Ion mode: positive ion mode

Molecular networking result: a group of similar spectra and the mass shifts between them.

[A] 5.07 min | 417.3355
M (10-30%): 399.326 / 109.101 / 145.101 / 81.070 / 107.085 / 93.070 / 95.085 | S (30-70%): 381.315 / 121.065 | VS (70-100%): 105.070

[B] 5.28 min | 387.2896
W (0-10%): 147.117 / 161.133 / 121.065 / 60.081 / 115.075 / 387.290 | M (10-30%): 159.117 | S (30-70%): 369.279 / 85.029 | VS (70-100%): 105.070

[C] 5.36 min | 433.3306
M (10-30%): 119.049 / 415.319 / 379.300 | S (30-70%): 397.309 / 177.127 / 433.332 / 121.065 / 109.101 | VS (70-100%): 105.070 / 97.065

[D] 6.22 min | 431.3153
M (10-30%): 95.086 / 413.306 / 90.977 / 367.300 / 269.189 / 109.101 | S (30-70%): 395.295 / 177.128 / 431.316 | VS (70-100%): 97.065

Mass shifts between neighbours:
D to C: +2.015, +H2
A to C: +15.995, +O
B to A: +30.046, +C2H6

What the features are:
D: CC(CCCC(C)C1CCC2C3C(O)CC4=CC(=O)CCC4(C)C3CCC12C)C(=O)O; C27H42O4, [M+H]+. No standard was run.
C: Composition C27H45O4+; not identified further. Likely class: Steroids and steroid derivatives.
A: Composition C27H45O3+; not identified further.
B: Composition C25H39O3+; not identified further.
